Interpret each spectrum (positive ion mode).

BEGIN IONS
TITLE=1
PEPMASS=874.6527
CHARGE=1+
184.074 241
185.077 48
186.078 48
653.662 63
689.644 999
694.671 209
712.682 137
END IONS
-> Main product ions: 712.682 C44H90NO5+, 694.671 C44H88NO4+, 689.644 C45H85O4+, 653.662 C46H85O+. Level 3: PS 42:1 | C48H92NO10P | [M+H]+. Sum composition; the individual chains are not resolved. Observed at 20.7 min.

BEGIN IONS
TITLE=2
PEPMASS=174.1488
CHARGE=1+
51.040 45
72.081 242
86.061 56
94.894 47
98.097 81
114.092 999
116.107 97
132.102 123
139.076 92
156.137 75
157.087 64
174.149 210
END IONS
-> Main product ions: 114.092 C6H12NO+, 72.081 C4H10N+. Likely formula C9H19NO2 ([M+H]+, ion C9H20NO2+). Observed at 20.8 min.
Chance of each structure for C9H19NO2 [M+H]+: 0.14 CC(=O)CC(C)NC(C)(C)CO (in silico); 0.86 none of these

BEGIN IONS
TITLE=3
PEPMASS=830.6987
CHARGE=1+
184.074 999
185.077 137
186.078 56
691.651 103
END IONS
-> ether phosphatidylcholine; PC O-40:1; C48H96NO7P; [M+H]+. Observed at 20.9 min.

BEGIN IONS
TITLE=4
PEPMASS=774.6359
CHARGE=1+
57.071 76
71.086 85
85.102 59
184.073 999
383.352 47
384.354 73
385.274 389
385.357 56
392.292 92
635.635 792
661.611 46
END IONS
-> Assigned ions: 635.635 C42H83O3+, 392.292 C20H43NO4P+, 385.274 C25H37O3+, 85.102 C6H13+, 71.086 C5H11+, 57.071 C4H9+. [M+H]+ of PC O-36:1, C44H88NO7P (rule-based lipid annotation). Observed at 21.1 min.

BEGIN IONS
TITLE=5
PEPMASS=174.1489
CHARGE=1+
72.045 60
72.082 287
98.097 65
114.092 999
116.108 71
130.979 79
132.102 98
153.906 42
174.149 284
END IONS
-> Fragments: 132.102 C6H14NO2+, 116.108 C6H14NO+, 114.092 C6H12NO+, 98.097 C6H12N+, 72.082 C4H10N+, 72.045 C3H6NO+. Likely formula C9H19NO2 ([M+H]+, ion C9H20NO2+). Observed at 21.2 min.
Chance of each structure for C9H19NO2 [M+H]+: 0.14 CC(=O)CC(C)NC(C)(C)CO (in silico); 0.86 none of these

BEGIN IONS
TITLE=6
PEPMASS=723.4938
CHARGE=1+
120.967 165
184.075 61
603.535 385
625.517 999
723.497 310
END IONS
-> Assigned ions: 625.517 C39H70NaO4+, 603.535 C37H72NaO4+. Likely formula C39H73O8P ([M+Na]+, ion C39H73NaO8P+). Likely class: Glycerophospholipids. Observed at 21.3 min.

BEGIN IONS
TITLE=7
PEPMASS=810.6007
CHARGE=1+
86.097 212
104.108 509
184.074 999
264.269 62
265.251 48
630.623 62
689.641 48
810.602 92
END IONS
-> Peaks explained: 264.269 C18H34N+, 104.108 C5H14NO+, 86.097 C5H12N+. Level 3: PC 38:4 | C46H84NO8P | [M+H]+. Observed at 22.0 min.

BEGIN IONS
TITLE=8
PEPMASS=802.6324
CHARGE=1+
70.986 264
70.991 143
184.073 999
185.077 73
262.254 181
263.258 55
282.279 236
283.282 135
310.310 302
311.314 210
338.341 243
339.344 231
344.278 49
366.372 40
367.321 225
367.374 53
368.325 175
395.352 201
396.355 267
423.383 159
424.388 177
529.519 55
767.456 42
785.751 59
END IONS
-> Assigned ions: 338.341 C22H44NO+, 310.310 C20H40NO+, 282.279 C18H36NO+. PC 37:1, C45H88NO8P, [M+H]+; phosphatidylcholine by its class-specific fragments. Observed at 22.1 min.

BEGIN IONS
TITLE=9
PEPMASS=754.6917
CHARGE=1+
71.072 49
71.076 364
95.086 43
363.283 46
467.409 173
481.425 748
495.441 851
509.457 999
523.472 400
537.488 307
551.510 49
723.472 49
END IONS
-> Fragments: 523.472 C33H63O4+, 509.457 C32H61O4+, 495.441 C31H59O4+, 481.425 C30H57O4+. [M+NH4]+ of TG 43:0, C46H88O6 (rule-based lipid annotation). Observed at 22.2 min.

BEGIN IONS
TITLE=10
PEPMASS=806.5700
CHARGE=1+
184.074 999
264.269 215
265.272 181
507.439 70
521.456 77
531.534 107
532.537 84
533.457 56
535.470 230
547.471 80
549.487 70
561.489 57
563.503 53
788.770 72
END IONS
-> Fragments: 547.471 C35H63O4+, 535.470 C34H63O4+, 264.269 C18H34N+. Lipid: PC 38:6 (C46H80NO8P, [M+H]+). Only the total of carbons and double bonds is known. Observed at 22.4 min.

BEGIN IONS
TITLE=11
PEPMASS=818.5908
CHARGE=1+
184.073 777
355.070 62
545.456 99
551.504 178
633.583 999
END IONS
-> Fragments are those of a phosphatidylserine. Mass fits PS 38:1, C44H84NO10P, as [M+H]+. Observed at 22.4 min.

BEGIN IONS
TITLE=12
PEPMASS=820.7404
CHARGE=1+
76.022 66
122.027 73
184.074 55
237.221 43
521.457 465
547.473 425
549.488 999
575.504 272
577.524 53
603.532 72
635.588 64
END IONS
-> Level 3: TG 48:2 | C51H94O6 | [M+NH4]+. Observed at 22.5 min.

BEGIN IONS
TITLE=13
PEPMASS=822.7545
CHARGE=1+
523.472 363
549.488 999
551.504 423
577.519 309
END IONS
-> Fragments: 551.504 C35H67O4+, 549.488 C35H65O4+, 523.472 C33H63O4+. Level 3: TG 48:1 | C51H96O6 | [M+NH4]+. Observed at 22.9 min.

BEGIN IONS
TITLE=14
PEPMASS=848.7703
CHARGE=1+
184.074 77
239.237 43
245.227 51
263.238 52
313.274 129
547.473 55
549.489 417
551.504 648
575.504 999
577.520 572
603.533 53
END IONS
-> Peaks explained: 577.520 C37H69O4+, 575.504 C37H67O4+, 551.504 C35H67O4+, 549.489 C35H65O4+, 547.473 C35H63O4+, 313.274 C19H37O3+. triacylglycerol; TG 50:2; C53H98O6; [M+NH4]+. Observed at 23.1 min.

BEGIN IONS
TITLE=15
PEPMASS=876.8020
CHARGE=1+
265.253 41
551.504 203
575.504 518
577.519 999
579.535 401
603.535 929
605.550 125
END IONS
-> Fragments: 603.535 C39H71O4+, 577.519 C37H69O4+. triacylglycerol; TG 52:2; C55H102O6; [M+NH4]+. Only the total of carbons and double bonds is known. Observed at 23.4 min.

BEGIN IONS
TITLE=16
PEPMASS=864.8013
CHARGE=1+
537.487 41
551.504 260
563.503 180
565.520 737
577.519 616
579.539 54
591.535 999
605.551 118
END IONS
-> Fragment formulas: 591.535 C38H71O4+, 577.519 C37H69O4+, 565.520 C36H69O4+, 551.504 C35H67O4+. Level 3: TG 51:1 | C54H102O6 | [M+NH4]+. Observed at 23.5 min.

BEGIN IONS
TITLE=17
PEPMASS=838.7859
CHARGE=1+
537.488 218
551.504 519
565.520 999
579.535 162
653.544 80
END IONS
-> Assigned ions: 579.535 C37H71O4+, 565.520 C36H69O4+, 551.504 C35H67O4+, 537.488 C34H65O4+. triacylglycerol; TG 49:0; C52H100O6; [M+NH4]+. Observed at 23.5 min.

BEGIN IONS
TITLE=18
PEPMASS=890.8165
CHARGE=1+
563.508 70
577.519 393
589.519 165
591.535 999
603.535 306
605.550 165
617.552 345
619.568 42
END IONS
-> Fragment formulas: 591.535 C38H71O4+, 577.519 C37H69O4+. Level 3: TG 53:2 | C56H104O6 | [M+NH4]+. Sum composition; the individual chains are not resolved. Observed at 23.5 min.

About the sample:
Organism: Mus musculus
MS platform: Q Exactive
Study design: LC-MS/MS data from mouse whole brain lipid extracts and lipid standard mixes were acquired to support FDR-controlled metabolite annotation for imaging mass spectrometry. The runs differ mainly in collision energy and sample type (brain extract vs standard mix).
Sample metadata: material: whole brain; extract: chloroform lipid extract, 3x diluted; genotype: wild type
Title: MetaboLights MTBLS378 - GNPS FDR-controlled metabolite annotation for high-resolution imaging mass spectrometry imaging MS (LC-MS assay)
Keywords: GNPS Metabolomics MetaboLights
